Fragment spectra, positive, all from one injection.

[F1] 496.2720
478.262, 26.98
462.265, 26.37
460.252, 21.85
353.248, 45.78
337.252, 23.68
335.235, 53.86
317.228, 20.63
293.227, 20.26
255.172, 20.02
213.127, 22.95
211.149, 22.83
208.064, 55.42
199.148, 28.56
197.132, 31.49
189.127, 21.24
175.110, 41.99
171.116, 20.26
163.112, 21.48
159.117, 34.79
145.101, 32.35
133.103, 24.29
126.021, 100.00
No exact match. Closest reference: taurohyocholic acid, CC(CCC(=O)NCCS(=O)(=O)O)C1CCC2C3C(O)C(O)C4CC(O)CCC4(C)C3CCC12C ([M+H-H2O]+ 498.2884), shifted by -2.0157 (-H2). (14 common, 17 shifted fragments) Ion formula C26H42NO6S+. The formula is firmer than the structure. It comes off at 2.2 min.
Peak formulas, by exact mass: 478.262 C26H40NO5S+ loss of H2O; 460.252 C26H38NO4S+ loss of 2 H2O; 353.248 C24H33O2+ loss of C2H9NO4S; 337.252 C24H33O+ loss of C2H9NO5S; 335.235 C24H31O+ loss of C2H11NO5S; 317.228 C21H33S+ loss of C5H9NO6; 293.227 C22H29+; 211.149 C16H19+; 208.064 C7H14NO4S+; 199.148 C15H19+; 197.132 C15H17+; 189.127 C13H17O+; 171.116 C13H15+; 159.117 C12H15+; 145.101 C11H13+; 126.021 C2H8NO3S+

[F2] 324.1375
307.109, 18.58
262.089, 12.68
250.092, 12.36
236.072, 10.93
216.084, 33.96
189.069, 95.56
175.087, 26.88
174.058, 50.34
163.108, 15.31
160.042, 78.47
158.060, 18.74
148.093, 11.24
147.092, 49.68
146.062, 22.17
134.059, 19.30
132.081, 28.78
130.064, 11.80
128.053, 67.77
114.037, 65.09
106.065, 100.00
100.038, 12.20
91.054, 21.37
Composition C15H22N3O3S+; not identified further. It comes off at 1.8 min.
Peak formulas, by exact mass: 262.089 C14H16NO2S+ loss of CH6N2O; 216.084 C13H14NS+ loss of C2H8N2O3; 189.069 C7H13N2O2S+ loss of C8H9NO; 175.087 C10H11N2O+ loss of C5H11NO2S; 174.058 C7H12NO2S+ loss of C8H10N2O; 163.108 C6H15N2O3+ loss of C9H7NS; 160.042 C6H10NO2S+ loss of C9H12N2O; 158.060 C10H8NO+ loss of C5H14N2O2S; 147.092 C9H11N2+ loss of C6H11NO3S; 132.081 C9H10N+ loss of C6H12N2O3S; 128.053 C6H10NS+ loss of C9H12N2O3; 114.037 C5H8NS+; 106.065 C7H8N+; 100.038 C4H6NO2+; 91.054 C7H7+

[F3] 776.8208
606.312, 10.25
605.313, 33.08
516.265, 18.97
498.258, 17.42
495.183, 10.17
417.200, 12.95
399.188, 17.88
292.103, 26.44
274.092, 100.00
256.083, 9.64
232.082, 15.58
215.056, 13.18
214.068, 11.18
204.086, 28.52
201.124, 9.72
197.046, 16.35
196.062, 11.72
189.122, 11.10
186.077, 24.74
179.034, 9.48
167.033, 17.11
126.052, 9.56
Not annotated. It comes off at 1.0 min.

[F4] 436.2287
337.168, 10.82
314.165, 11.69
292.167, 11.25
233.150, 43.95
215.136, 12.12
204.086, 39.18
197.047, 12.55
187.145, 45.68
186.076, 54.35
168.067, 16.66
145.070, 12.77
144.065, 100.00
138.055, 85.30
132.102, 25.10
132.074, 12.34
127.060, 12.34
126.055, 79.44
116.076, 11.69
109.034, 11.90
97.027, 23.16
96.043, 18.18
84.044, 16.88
Likely formula C18H33N3O9 ([M+H]+, ion C18H34N3O9+). Class: Organooxygen compounds. It comes off at 0.8 min.
Structure candidates for C18H33N3O9 [M+H]+, most likely first: CC(=O)NC1C(OC(C)C(N)C(=O)NC(CC(C)C)C(=O)O)OC(CO)C(O)C1O (in silico): 0.10; CCC(C)C(NC(=O)C(N)C(C)OC1OC(CO)C(O)C(O)C1NC(C)=O)C(=O)O (in silico): 0.06; other: 0.84
Peak formulas, by exact mass: 233.150 C10H21N2O4+; 204.086 C8H14NO5+; 197.047 C12H7NO2+•; 187.145 C9H19N2O2+; 186.076 C8H12NO4+; 168.067 C11H8N2+•; 144.065 C6H10NO3+; 138.055 C7H8NO2+; 132.102 C6H14NO2+; 126.055 C6H8NO2+; 97.027 C3H3N3O+•; 96.043 C5H6NO+; 84.044 C4H6NO+

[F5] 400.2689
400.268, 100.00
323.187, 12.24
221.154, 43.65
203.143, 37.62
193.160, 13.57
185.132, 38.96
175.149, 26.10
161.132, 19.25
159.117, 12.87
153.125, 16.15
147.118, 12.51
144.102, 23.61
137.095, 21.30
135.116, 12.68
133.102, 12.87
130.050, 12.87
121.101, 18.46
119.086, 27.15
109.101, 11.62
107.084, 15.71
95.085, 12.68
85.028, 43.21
Level 3: CAR 14:2;O2 | C21H37NO6 | [M+H]+. It comes off at 2.3 min.
Peak formulas, by exact mass: 400.268 C21H38NO6+ precursor; 323.187 C18H27O5+ loss of C3H11NO; 221.154 C14H21O2+ loss of C7H17NO4; 203.143 C14H19O+ loss of C7H19NO5; 185.132 C14H17+; 161.132 C12H17+; 159.117 C12H15+; 144.102 C7H14NO2+; 135.116 C10H15+; 133.102 C10H13+; 130.050 C5H8NO3+; 121.101 C9H13+; 119.086 C9H11+; 109.101 C8H13+; 107.084 C8H11+; 95.085 C7H11+; 85.028 C4H5O2+

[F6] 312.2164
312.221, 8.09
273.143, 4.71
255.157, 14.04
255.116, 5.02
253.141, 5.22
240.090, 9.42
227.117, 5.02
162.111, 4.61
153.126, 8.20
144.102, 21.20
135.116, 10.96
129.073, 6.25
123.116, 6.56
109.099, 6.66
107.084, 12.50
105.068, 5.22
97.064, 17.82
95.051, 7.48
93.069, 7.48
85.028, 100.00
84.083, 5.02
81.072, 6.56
[M+H]+ of CAR 10:2, C17H29NO4 (rule-based lipid annotation). It comes off at 2.4 min.
Peak formulas, by exact mass: 255.157 C14H23O4+ loss of C3H7N; 153.126 C10H17O+ loss of C7H13NO3; 144.102 C7H14NO2+ loss of C10H16O2; 135.116 C10H15+ loss of C7H15NO4; 123.116 C9H15+ loss of C8H15NO4; 97.064 C6H9O+; 93.069 C7H9+; 85.028 C4H5O2+

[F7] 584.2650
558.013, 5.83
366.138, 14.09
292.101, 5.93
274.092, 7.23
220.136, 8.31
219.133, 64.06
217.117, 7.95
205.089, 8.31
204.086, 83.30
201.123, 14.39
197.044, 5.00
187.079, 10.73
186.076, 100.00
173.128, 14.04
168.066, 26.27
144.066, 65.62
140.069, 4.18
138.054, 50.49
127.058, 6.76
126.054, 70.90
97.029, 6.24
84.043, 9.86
Likely formula C23H41N3O14 ([M+H]+, ion C23H42N3O14+). It comes off at 0.5 min.
Peak formulas, by exact mass: 366.138 C14H24NO10+; 292.101 C11H18NO8+; 274.092 C11H16NO7+; 219.133 C9H19N2O4+; 217.117 C9H17N2O4+; 204.086 C8H14NO5+; 201.123 C9H17N2O3+; 197.044 C9H9O5+; 186.076 C8H12NO4+; 173.128 C8H17N2O2+; 168.066 C8H10NO3+; 144.066 C6H10NO3+; 138.054 C7H8NO2+; 126.054 C6H8NO2+; 97.029 C5H5O2+; 84.043 C4H6NO+

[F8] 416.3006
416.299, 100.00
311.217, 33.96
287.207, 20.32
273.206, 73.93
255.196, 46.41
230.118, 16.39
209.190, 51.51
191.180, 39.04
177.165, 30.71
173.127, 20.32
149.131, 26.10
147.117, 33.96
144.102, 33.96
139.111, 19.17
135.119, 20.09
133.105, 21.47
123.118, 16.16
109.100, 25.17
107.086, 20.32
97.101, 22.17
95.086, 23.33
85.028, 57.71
Lipid: CAR 15:1;O2 (C22H41NO6, [M+H]+). It comes off at 2.5 min.
Peak formulas, by exact mass: 416.299 C22H42NO6+ precursor; 273.206 C15H29O4+ loss of C7H13NO2; 255.196 C15H27O3+ loss of C7H15NO3; 209.190 C14H25O+; 191.180 C14H23+; 149.131 C11H17+; 147.117 C11H15+; 144.102 C7H14NO2+; 139.111 C9H15O+; 109.100 C8H13+; 107.086 C8H11+; 97.101 C7H13+; 95.086 C7H11+; 85.028 C4H5O2+

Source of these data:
Organism or sample type: Mus musculus
MS platform: impact
Study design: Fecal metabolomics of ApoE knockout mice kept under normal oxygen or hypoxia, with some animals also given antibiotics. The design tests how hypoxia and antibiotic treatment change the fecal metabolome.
Material: feces
Genotype: ApoE knockout
Data set: ApoE-Knockout Mice Hypoxia Antibiotics
Repository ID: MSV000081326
